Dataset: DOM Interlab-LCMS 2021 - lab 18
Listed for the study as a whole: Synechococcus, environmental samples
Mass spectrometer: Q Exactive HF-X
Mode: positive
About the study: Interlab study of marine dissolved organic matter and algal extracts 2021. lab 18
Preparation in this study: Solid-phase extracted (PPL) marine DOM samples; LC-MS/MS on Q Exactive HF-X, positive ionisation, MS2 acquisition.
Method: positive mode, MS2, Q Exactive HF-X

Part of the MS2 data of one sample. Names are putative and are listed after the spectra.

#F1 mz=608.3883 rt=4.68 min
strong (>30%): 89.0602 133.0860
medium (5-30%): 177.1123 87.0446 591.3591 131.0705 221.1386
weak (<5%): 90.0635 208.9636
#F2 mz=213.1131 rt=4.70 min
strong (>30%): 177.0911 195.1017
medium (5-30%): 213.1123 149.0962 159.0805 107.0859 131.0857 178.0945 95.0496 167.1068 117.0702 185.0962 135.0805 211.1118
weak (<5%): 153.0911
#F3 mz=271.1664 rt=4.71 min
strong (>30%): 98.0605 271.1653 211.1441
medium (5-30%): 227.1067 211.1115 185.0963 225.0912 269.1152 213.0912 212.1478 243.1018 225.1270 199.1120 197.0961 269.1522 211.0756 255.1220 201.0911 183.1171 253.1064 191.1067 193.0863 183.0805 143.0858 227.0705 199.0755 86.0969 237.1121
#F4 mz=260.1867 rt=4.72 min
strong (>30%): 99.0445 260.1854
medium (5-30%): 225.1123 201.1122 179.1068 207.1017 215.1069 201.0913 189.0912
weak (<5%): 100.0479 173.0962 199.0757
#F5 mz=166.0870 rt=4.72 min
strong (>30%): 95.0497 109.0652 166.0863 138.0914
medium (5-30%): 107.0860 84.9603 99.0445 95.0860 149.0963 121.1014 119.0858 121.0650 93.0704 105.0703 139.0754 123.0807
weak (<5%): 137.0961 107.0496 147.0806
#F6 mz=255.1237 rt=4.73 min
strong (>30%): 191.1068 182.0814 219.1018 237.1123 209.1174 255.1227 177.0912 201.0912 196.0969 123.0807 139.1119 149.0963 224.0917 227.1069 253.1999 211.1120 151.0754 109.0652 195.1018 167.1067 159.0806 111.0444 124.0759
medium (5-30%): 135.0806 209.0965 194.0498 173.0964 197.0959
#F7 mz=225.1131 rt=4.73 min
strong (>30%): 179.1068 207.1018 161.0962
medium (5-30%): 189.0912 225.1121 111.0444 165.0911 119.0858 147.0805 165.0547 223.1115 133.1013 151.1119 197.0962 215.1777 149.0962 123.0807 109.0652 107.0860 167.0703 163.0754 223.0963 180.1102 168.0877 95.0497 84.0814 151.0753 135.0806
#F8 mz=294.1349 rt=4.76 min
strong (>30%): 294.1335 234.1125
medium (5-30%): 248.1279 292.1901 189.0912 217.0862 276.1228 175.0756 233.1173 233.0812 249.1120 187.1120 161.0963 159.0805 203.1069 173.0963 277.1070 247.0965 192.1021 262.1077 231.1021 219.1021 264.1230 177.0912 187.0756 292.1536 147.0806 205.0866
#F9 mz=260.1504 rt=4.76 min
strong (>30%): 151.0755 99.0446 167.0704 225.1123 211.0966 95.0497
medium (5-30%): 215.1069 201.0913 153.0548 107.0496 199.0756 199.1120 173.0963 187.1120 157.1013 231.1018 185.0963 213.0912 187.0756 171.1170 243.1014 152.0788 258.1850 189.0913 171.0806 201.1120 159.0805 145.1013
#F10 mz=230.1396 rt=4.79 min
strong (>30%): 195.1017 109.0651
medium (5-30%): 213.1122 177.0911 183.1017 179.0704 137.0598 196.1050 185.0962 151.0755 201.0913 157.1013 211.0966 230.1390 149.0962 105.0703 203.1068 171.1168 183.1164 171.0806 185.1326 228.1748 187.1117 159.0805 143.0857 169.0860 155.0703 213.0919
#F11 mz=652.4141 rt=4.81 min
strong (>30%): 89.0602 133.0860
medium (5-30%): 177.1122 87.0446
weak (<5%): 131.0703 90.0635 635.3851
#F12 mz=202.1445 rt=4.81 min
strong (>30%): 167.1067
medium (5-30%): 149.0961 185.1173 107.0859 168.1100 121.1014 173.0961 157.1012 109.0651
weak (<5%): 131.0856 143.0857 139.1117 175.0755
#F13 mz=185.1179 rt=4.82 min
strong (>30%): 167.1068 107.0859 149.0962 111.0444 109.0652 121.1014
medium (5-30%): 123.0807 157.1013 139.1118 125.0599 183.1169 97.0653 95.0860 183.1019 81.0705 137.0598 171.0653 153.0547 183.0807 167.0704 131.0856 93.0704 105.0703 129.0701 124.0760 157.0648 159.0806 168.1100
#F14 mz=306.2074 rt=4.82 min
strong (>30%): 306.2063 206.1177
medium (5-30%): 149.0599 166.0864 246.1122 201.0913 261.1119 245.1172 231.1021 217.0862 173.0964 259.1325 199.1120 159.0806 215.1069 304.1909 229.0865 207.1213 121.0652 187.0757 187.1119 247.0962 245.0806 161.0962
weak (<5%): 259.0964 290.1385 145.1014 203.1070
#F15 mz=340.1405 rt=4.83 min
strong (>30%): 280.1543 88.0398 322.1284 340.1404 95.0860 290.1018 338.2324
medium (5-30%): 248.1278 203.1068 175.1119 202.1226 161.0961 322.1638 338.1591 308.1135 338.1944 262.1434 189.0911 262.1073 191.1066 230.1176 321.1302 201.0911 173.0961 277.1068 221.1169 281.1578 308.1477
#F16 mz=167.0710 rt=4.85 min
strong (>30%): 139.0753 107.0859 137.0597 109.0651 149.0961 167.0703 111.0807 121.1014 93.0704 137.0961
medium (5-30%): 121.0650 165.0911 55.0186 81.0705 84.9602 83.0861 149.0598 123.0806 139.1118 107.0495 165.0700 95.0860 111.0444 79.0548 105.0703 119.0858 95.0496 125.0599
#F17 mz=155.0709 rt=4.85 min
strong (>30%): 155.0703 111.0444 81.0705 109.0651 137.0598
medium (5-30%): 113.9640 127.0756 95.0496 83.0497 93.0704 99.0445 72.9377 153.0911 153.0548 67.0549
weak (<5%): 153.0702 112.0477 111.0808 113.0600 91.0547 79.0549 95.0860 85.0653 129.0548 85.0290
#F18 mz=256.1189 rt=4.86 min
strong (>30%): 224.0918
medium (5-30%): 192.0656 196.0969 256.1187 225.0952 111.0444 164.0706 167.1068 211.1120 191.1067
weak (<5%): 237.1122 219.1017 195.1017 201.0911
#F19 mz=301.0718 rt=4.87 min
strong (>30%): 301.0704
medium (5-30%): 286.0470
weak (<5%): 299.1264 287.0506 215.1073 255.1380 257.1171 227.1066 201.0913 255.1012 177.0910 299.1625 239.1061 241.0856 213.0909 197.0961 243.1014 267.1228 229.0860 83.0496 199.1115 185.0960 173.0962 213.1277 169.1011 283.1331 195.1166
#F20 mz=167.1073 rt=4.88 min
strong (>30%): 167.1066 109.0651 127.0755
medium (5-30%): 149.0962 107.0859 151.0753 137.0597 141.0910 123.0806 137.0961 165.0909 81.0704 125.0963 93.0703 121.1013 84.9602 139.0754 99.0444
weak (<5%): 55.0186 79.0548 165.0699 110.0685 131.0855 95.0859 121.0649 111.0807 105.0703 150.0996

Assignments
F1 (608.3883): Tentative: HO-PEG13-OH (C26H54O14, [M+NH4]+), OCCOCCOCCOCCOCCOCCOCCOCCOCCOCCOCCOCCOCCO, or a close isomer.
Peak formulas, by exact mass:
  221.1386: C10H21O5+
  177.1123: C8H17O4+
  133.0860: C6H13O3+
  89.0602: C4H9O2+
  87.0446: C4H7O2+
F2 (213.1131): Ion formula C11H17O4+; adduct and structure open.
Peak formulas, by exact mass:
  213.1123: C11H17O4+ (precursor)
  195.1017: C11H15O3+
  177.0911: C11H13O2+
  167.1068: C10H15O2+
  159.0805: C11H11O+
  153.0911: C9H13O2+
  149.0962: C10H13O+
  135.0805: C9H11O+
  131.0857: C10H11+
  117.0702: C9H9+
  107.0859: C8H11+
  95.0496: C6H7O+
F3 (271.1664): Ion formula C13H23N2O4+; adduct and structure open. Another ion of the same compound would help confirm this.
Peak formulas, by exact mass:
  271.1653: C13H23N2O4+ (precursor)
  211.1441: C11H19N2O2+
  193.0863: C11H13O3+
  191.1067: C12H15O2+
  143.0858: C11H11+
  98.0605: C5H8NO+
  86.0969: C5H12N+
F4 (260.1867): Ion formula C13H26NO4+; adduct and structure open.
Peak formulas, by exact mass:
  260.1854: C13H26NO4+ (precursor)
  201.1122: C10H17O4+
  179.1068: C11H15O2+
  99.0445: C5H7O2+
F5 (166.0870): Ion formula C9H12NO2+; adduct and structure open.
Peak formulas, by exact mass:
  166.0863: C9H12NO2+ (precursor)
  139.0754: C8H11O2+
  138.0914: C8H12NO+
  123.0807: C8H11O+
  121.0650: C8H9O+
  109.0652: C7H9O+
  107.0860: C8H11+
  107.0496: C7H7O+
  105.0703: C8H9+
  99.0445: C5H7O2+
  95.0860: C7H11+
  95.0497: C6H7O+
  93.0704: C7H9+
F6 (255.1237): Ion C13H19O5+, likely [M+H]+ of C13H18O5; structure open.
Peak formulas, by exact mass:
  255.1227: C13H19O5+ (precursor)
  237.1123: C13H17O4+
  219.1018: C13H15O3+
  209.1174: C12H17O3+
  201.0912: C13H13O2+
  195.1018: C11H15O3+
  191.1068: C12H15O2+
  177.0912: C11H13O2+
  173.0964: C12H13O+
  167.1067: C10H15O2+
  159.0806: C11H11O+
  151.0754: C9H11O2+
  149.0963: C10H13O+
  139.1119: C9H15O+
  135.0806: C9H11O+
  123.0807: C8H11O+
  111.0444: C6H7O2+
  109.0652: C7H9O+
F7 (225.1131): Ion formula C12H17O4+; adduct and structure open. Co-elutes with F4, which gives this ion as a fragment: possibly formed in the source.
Peak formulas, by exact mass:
  225.1121: C12H17O4+ (precursor)
  207.1018: C12H15O3+
  189.0912: C12H13O2+
  179.1068: C11H15O2+
  167.0703: C9H11O3+
  165.0911: C10H13O2+
  165.0547: C9H9O3+
  163.0754: C10H11O2+
  161.0962: C11H13O+
  151.1119: C10H15O+
  151.0753: C9H11O2+
  149.0962: C10H13O+
  147.0805: C10H11O+
  135.0806: C9H11O+
  133.1013: C10H13+
  123.0807: C8H11O+
  119.0858: C9H11+
  111.0444: C6H7O2+
  109.0652: C7H9O+
  107.0860: C8H11+
  95.0497: C6H7O+
F8 (294.1349): Ion formula C15H20NO5+; adduct and structure open.
Peak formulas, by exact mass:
  294.1335: C15H20NO5+ (precursor)
  277.1070: C15H17O5+
  276.1228: C15H18NO4+
  264.1230: C14H18NO4+
  262.1077: C14H16NO4+
  249.1120: C14H17O4+
  248.1279: C14H18NO3+
  247.0965: C14H15O4+
  234.1125: C13H16NO3+
  233.1173: C14H17O3+
  233.0812: C13H13O4+
  231.1021: C14H15O3+
  219.1021: C13H15O3+
  217.0862: C13H13O3+
  205.0866: C12H13O3+
  203.1069: C13H15O2+
  192.1021: C11H14NO2+
  189.0912: C12H13O2+
  187.1120: C13H15O+
  187.0756: C12H11O2+
  177.0912: C11H13O2+
  175.0756: C11H11O2+
  173.0963: C12H13O+
  161.0963: C11H13O+
  159.0805: C11H11O+
  147.0806: C10H11O+
F9 (260.1504): Ion C12H22NO5+, likely [M+NH4]+ of C12H18O5; structure open.
Peak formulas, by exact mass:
  225.1123: C12H17O4+
  211.0966: C11H15O4+
  201.1120: C10H17O4+
  189.0913: C12H13O2+
  171.0806: C12H11O+
  167.0704: C9H11O3+
  159.0805: C11H11O+
  151.0755: C9H11O2+
  145.1013: C11H13+
  107.0496: C7H7O+
  99.0446: C5H7O2+
  95.0497: C6H7O+
F10 (230.1396): Ion C11H20NO4+, likely [M+NH4]+ of C11H16O4; structure open.
Peak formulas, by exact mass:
  230.1390: C11H20NO4+ (precursor)
  213.1122: C11H17O4+
  195.1017: C11H15O3+
  183.1017: C10H15O3+
  177.0911: C11H13O2+
  169.0860: C9H13O3+
  159.0805: C11H11O+
  155.0703: C8H11O3+
  151.0755: C9H11O2+
  149.0962: C10H13O+
  137.0598: C8H9O2+
  109.0651: C7H9O+
  105.0703: C8H9+
F11 (652.4141): [M+NH4]+ of C28H58O15. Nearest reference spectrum HO-PEG14-OH, OCCOCCOCCOCCOCCOCCOCCOCCOCCOCCOCCOCCOCCOCCO; the fit is partial, so an isomer is as likely.
Peak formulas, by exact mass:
  635.3851: C28H59O15+
  177.1122: C8H17O4+
  133.0860: C6H13O3+
  131.0703: C6H11O3+
  89.0602: C4H9O2+
  87.0446: C4H7O2+
F12 (202.1445): Ion C10H20NO3+, likely [M+NH4]+ of C10H16O3; structure open.
Peak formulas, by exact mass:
  185.1173: C10H17O3+
  167.1067: C10H15O2+
  149.0961: C10H13O+
  139.1117: C9H15O+
  131.0856: C10H11+
  121.1014: C9H13+
  109.0651: C7H9O+
  107.0859: C8H11+
F13 (185.1179): Ion formula C10H17O3+; adduct and structure open. Possibly an in-source product of F12.
Peak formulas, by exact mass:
  167.1068: C10H15O2+
  149.0962: C10H13O+
  139.1118: C9H15O+
  137.0598: C8H9O2+
  131.0856: C10H11+
  125.0599: C7H9O2+
  123.0807: C8H11O+
  121.1014: C9H13+
  111.0444: C6H7O2+
  109.0652: C7H9O+
  107.0859: C8H11+
  105.0703: C8H9+
  97.0653: C6H9O+
  95.0860: C7H11+
  93.0704: C7H9+
  81.0705: C6H9+
F14 (306.2074): Ion formula C18H28NO3+; adduct and structure open.
Peak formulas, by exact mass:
  306.2063: C18H28NO3+ (precursor)
  206.1177: C12H16NO2+
  203.1070: C13H15O2+
  187.1119: C13H15O+
  173.0964: C12H13O+
  166.0864: C9H12NO2+
  161.0962: C11H13O+
  159.0806: C11H11O+
  149.0599: C9H9O2+
  145.1014: C11H13+
  121.0652: C8H9O+
F15 (340.1405): Tentative composition C16H22NO7+.
Peak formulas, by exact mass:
  340.1404: C16H22NO7+ (precursor)
  322.1284: C16H20NO6+
  308.1135: C15H18NO6+
  290.1018: C15H16NO5+
  277.1068: C15H17O5+
  262.1434: C15H20NO3+
  262.1073: C14H16NO4+
  248.1278: C14H18NO3+
  230.1176: C14H16NO2+
  221.1169: C13H17O3+
  203.1068: C13H15O2+
  202.1226: C13H16NO+
  201.0911: C13H13O2+
  191.1066: C12H15O2+
  189.0911: C12H13O2+
  175.1119: C12H15O+
  173.0961: C12H13O+
  161.0961: C11H13O+
  95.0860: C7H11+
  88.0398: C3H6NO2+
F16 (167.0710): Ion formula C9H11O3+; adduct and structure open.
Peak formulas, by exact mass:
  167.0703: C9H11O3+ (precursor)
  149.0598: C9H9O2+
  139.0753: C8H11O2+
  137.0597: C8H9O2+
  125.0599: C7H9O2+
  123.0806: C8H11O+
  121.0650: C8H9O+
  111.0807: C7H11O+
  111.0444: C6H7O2+
  109.0651: C7H9O+
  107.0495: C7H7O+
  105.0703: C8H9+
  95.0860: C7H11+
  95.0496: C6H7O+
  93.0704: C7H9+
  83.0861: C6H11+
  81.0705: C6H9+
  79.0548: C6H7+
  55.0186: C3H3O+
F17 (155.0709): Ion formula C8H11O3+; adduct and structure open.
Peak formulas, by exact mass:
  155.0703: C8H11O3+ (precursor)
  137.0598: C8H9O2+
  129.0548: C6H9O3+
  127.0756: C7H11O2+
  113.0600: C6H9O2+
  111.0808: C7H11O+
  111.0444: C6H7O2+
  109.0651: C7H9O+
  99.0445: C5H7O2+
  95.0496: C6H7O+
  93.0704: C7H9+
  91.0547: C7H7+
  85.0653: C5H9O+
  85.0290: C4H5O2+
  83.0497: C5H7O+
  81.0705: C6H9+
  79.0549: C6H7+
  67.0549: C5H7+
F18 (256.1189): Ion C12H18NO5+, likely [M+H]+ of C12H17NO5; structure open.
Peak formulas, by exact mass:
  256.1187: C12H18NO5+ (precursor)
  224.0918: C11H14NO4+
  196.0969: C10H14NO3+
  195.1017: C11H15O3+
  192.0656: C10H10NO3+
  167.1068: C10H15O2+
  164.0706: C9H10NO2+
  111.0444: C6H7O2+
F19 (301.0718): Ion formula C16H13O6+; adduct and structure open. Class: Flavonoids.
Peak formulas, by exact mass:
  301.0704: C16H13O6+ (precursor)
  286.0470: C15H10O6+•
  229.0860: C14H13O3+
  213.0909: C14H13O2+
  201.0913: C13H13O2+
  185.0960: C13H13O+
  169.1011: C13H13+
  83.0496: C5H7O+
F20 (167.1073): Ion formula C10H15O2+; adduct and structure open.
Peak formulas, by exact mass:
  167.1066: C10H15O2+ (precursor)
  151.0753: C9H11O2+
  149.0962: C10H13O+
  141.0910: C8H13O2+
  139.0754: C8H11O2+
  137.0961: C9H13O+
  137.0597: C8H9O2+
  131.0855: C10H11+
  127.0755: C7H11O2+
  125.0963: C8H13O+
  123.0806: C8H11O+
  121.1013: C9H13+
  121.0649: C8H9O+
  111.0807: C7H11O+
  109.0651: C7H9O+
  107.0859: C8H11+
  105.0703: C8H9+
  99.0444: C5H7O2+
  95.0859: C7H11+
  93.0703: C7H9+
  81.0704: C6H9+
  79.0548: C6H7+
  55.0186: C3H3O+
